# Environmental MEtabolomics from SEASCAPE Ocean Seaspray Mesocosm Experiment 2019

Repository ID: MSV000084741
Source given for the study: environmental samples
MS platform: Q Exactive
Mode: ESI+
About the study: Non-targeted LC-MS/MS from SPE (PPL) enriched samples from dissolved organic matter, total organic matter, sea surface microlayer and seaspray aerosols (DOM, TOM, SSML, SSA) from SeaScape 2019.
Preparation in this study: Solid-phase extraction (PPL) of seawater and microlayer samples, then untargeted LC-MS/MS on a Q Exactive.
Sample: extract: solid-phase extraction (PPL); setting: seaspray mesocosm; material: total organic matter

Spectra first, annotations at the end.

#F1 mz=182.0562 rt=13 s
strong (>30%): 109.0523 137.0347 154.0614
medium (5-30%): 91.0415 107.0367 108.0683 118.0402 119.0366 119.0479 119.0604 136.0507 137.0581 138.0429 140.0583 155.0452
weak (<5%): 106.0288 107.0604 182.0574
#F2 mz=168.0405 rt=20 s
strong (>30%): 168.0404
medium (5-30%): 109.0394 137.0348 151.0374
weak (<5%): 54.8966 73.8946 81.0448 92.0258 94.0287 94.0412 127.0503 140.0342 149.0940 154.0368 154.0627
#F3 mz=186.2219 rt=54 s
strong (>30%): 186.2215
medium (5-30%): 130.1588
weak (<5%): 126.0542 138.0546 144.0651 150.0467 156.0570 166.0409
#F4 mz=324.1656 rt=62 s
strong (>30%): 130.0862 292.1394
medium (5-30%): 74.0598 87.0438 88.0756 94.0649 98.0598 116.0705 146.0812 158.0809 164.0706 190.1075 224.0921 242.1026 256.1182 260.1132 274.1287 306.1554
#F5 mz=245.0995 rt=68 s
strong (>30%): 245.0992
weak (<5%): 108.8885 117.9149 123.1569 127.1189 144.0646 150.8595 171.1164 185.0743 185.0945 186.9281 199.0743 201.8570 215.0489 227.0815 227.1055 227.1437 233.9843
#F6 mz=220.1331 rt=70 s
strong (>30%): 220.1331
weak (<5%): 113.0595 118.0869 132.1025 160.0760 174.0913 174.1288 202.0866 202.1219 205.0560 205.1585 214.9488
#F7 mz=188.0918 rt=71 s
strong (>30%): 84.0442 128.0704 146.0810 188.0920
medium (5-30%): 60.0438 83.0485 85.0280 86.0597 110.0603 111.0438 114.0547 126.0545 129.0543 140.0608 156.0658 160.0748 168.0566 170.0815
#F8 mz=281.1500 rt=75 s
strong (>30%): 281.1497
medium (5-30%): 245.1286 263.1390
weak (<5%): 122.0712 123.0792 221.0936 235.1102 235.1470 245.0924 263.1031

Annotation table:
F1 (182.0562): C7H8N3O3+; most likely C7H7N3O3 as [M+H]+. No structure assigned. (p = 0.97).
Peak formulas, by exact mass: m/z 106.0288 C6H4NO+ (CH4N2O2 lost); m/z 107.0604 C6H7N2+ (CHNO3 lost); m/z 108.0683 C6H8N2+•; m/z 109.0523 C6H7NO+•; m/z 118.0402 C6H4N3+ (CH2O2 + H2O lost); m/z 119.0479 C6H5N3+•; m/z 136.0507 C6H6N3O+ (CH2O2 lost); m/z 137.0347 C6H5N2O2+ (CH3NO lost); m/z 137.0581 C6H7N3O+•; m/z 138.0429 C6H6N2O2+•; m/z 140.0583 C6H8N2O2+•; m/z 154.0614 C6H8N3O2+ (CO lost); m/z 155.0452 C6H7N2O3+ (HCN lost); m/z 182.0574 C7H8N3O3+ precursor
Possible structures for C7H7N3O3 [M+H]+ (probability): 5% N-(4-nitroanilino)formamide, O=CNNc1ccc([N+](=O)[O-])cc1; 5% N-(2-nitroanilino)formamide, O=CNNc1ccccc1[N+](=O)[O-]; 90% something else
F2 (168.0405): Formula only (level 4): C6H5N3O3, [M+H]+.
Peak formulas, by exact mass: m/z 81.0448 C4H5N2+ (C2HNO3 lost); m/z 94.0287 C5H4NO+ (CH2N2O2 lost); m/z 109.0394 C5H5N2O+ (CHNO2 lost); m/z 151.0374 C6H5N3O2+•; m/z 168.0404 C6H6N3O3+ precursor
F3 (186.2219): Ion formula C12H28N+; adduct and structure open. Likely class: Organonitrogen compounds.
Peak formulas, by exact mass: m/z 130.1588 C8H20N+ (C4H8 lost); m/z 186.2215 C12H28N+ precursor
F4 (324.1656): Ion formula C13H26NO8+; adduct and structure open.
Peak formulas, by exact mass: m/z 74.0598 C3H8NO+; m/z 87.0438 C4H7O2+; m/z 88.0756 C4H10NO+; m/z 94.0649 C6H8N+; m/z 98.0598 C5H8NO+; m/z 116.0705 C5H10NO2+; m/z 130.0862 C6H12NO2+ (C7H14O6 lost); m/z 146.0812 C6H12NO3+ (C7H14O5 lost); m/z 158.0809 C7H12NO3+ (C6H14O5 lost); m/z 164.0706 C9H10NO2+ (C4H16O6 lost); m/z 190.1075 C8H16NO4+ (C5H10O4 lost); m/z 224.0921 C11H14NO4+ (C2H12O4 lost); m/z 242.1026 C11H16NO5+ (C2H10O3 lost); m/z 256.1182 C12H18NO5+ (CH8O3 lost); m/z 260.1132 C11H18NO6+ (C2H8O2 lost); m/z 274.1287 C12H20NO6+ (CH6O2 lost); m/z 292.1394 C12H22NO7+ (CH4O lost); m/z 306.1554 C13H24NO7+ (H2O lost)
F5 (245.0995): Unknown.
F6 (220.1331): Ion formula C13H18NO2+; adduct and structure open. (p = 0.96).
Peak formulas, by exact mass: m/z 113.0595 C6H9O2+ (C7H9N lost); m/z 118.0869 C5H12NO2+ (C8H6 lost); m/z 132.1025 C6H14NO2+ (C7H4 lost); m/z 160.0760 C10H10NO+ (C3H8O lost); m/z 174.0913 C11H12NO+ (C2H6O lost); m/z 202.1219 C13H16NO+ (H2O lost); m/z 220.1331 C13H18NO2+ precursor
F7 (188.0918): Ion formula C8H14NO4+; adduct and structure open. Likely class: Organooxygen compounds.
Peak formulas, by exact mass: m/z 60.0438 C2H6NO+ (C6H8O3 lost); m/z 83.0485 C5H7O+ (C3H7NO3 lost); m/z 84.0442 C4H6NO+ (C4H8O3 lost); m/z 85.0280 C4H5O2+ (C4H9NO2 lost); m/z 86.0597 C4H8NO+ (C4H6O3 lost); m/z 110.0603 C6H8NO+ (C2H6O3 lost); m/z 111.0438 C6H7O2+ (C2H7NO2 lost); m/z 114.0547 C5H8NO2+ (C3H6O2 lost); m/z 126.0545 C6H8NO2+ (C2H6O2 lost); m/z 128.0704 C6H10NO2+ (C2H4O2 lost); m/z 129.0543 C6H9O3+ (C2H5NO lost); m/z 146.0810 C6H12NO3+ (C2H2O lost); m/z 156.0658 C7H10NO3+ (CH4O lost); m/z 170.0815 C8H12NO3+ (H2O lost); m/z 188.0920 C8H14NO4+ precursor
F8 (281.1500): Ion formula C14H21N2O4+; adduct and structure open. (p = 1.00).
Peak formulas, by exact mass: m/z 245.1286 C14H17N2O2+ (2 H2O lost); m/z 263.1390 C14H19N2O3+ (H2O lost); m/z 281.1497 C14H21N2O4+ precursor
